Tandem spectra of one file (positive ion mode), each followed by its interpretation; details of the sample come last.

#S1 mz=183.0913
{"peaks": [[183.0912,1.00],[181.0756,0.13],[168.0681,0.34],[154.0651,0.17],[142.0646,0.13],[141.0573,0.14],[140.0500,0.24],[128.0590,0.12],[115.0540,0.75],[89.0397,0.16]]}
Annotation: Ion formula C12H11N2+; adduct and structure open. Likely class: Harmala alkaloids. Retention time: 541 s.

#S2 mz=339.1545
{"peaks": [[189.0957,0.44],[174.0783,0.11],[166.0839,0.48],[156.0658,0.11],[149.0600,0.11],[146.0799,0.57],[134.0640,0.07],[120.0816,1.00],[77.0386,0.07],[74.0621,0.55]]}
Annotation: C16H23N2O6+; most likely C16H22N2O6 as [M+H]+. No structure assigned. Likely class: Carboxylic acids and derivatives. Retention time: 541 s.

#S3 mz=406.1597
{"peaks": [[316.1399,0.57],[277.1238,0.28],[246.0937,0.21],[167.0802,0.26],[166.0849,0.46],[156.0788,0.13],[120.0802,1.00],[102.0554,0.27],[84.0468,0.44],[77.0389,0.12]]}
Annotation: Ion formula C19H24N3O7+; adduct and structure open. Retention time: 544 s.

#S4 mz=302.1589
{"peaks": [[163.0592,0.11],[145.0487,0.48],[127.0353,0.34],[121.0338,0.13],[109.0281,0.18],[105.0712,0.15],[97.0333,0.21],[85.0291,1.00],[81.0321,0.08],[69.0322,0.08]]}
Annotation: [M+NH4]+ of C14H20O6: Phenylethyl 2-Glucoside, OCC1OC(OCCc2ccccc2)C(O)C(O)C1O, or an isomer much like it. Likely class: Organooxygen compounds. Retention time: 548 s.
Structure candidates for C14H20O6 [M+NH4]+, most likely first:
- Phenylethyl 2-Glucoside, OCC1OC(OCCc2ccccc2)C(O)C(O)C1O, p=91%
- none of these, p=9%

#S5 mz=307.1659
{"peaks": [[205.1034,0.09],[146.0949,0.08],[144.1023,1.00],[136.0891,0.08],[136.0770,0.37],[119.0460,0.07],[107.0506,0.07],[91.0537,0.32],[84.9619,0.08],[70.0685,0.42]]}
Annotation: Ion formula C16H23N2O4+; adduct and structure open. Likely class: Carboxylic acids and derivatives. Retention time: 551 s.

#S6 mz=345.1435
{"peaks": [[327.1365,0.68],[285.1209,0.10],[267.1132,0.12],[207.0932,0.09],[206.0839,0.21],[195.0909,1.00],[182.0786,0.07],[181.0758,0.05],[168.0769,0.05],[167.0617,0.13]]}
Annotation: C18H21N2O5+; most likely C18H20N2O5 as [M+H]+. No structure assigned. Likely class: Harmala alkaloids. Retention time: 559 s.
Structure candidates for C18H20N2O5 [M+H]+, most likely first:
- CC(=O)OCC(O)C(O)CC(O)c1nccc2c1[nH]c1ccccc12 (in silico), p=10%
- CC(=O)OC(CC(O)C(O)CO)c1nccc2c1[nH]c1ccccc12 (in silico), p=3%
- none of these, p=87%

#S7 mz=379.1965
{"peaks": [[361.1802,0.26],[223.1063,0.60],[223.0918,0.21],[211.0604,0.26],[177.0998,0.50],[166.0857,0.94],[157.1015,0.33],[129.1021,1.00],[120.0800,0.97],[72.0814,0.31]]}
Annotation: C18H27N4O5+; most likely C18H26N4O5 as [M+H]+. No structure assigned. Likely class: Polypeptides. Retention time: 565 s.
Structure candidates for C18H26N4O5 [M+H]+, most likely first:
- CC(C)C(NC(=O)CN)C(=O)NCC(=O)NC(Cc1ccccc1)C(=O)O (in silico), p=21%
- none of these, p=79%

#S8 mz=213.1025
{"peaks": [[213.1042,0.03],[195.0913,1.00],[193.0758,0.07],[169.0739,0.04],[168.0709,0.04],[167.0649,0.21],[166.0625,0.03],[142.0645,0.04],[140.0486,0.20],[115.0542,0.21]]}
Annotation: C13H13N2O+; most likely C13H12N2O as [M+H]+. No structure assigned. Likely class: Harmala alkaloids. Retention time: 567 s.
Structure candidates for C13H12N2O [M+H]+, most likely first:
- Cordysinin C, CC(O)c1nccc2c1[nH]c1ccccc12, p=49%
- 2-(9H-beta-Carbolin-1-yl)ethanol, OCCc1nccc2c1[nH]c1ccccc12, p=7%
- 2-(1H-perimidin-2-yl)ethanol, OCCC1=Nc2cccc3cccc(c23)N1, p=6%
- 1-(1H-perimidin-2-yl)ethanol, CC(O)C1=Nc2cccc3cccc(c23)N1, p=5%
- none of these, p=33%

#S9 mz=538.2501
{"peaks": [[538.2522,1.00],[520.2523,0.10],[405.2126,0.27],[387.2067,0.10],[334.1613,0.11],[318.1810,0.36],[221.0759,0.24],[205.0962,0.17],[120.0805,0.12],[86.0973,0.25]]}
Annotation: C24H36N5O9+; most likely C24H35N5O9 as [M+H]+. No structure assigned. Likely class: Polypeptides. Retention time: 571 s.

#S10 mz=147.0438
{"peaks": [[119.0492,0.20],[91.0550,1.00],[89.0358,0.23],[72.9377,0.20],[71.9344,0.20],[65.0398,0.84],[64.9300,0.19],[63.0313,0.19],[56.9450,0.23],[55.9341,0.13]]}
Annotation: Ion formula C9H7O2+; adduct and structure open. Retention time: 574 s.

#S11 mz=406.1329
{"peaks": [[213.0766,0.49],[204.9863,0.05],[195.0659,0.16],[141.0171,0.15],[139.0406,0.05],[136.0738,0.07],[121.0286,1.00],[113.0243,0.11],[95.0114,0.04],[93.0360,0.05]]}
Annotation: C16H24NO11+; most likely C16H20O11 as [M+NH4]+. No structure assigned. Likely class: Organooxygen compounds. Retention time: 577 s.

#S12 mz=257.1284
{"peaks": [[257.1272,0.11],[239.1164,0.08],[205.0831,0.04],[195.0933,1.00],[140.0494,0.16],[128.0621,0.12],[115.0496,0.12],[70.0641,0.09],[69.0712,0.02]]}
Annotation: Ion formula C15H17N2O2+; adduct and structure open. Retention time: 580 s.

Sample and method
Source given for the study: vinegar
Acquired on: Agilent 5977B,  TripleTOF5600
This injection: material: commercial vinegar
Study: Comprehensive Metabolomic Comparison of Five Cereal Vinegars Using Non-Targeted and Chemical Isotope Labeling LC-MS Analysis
Keywords: GC-MS, LC-MS
Accession: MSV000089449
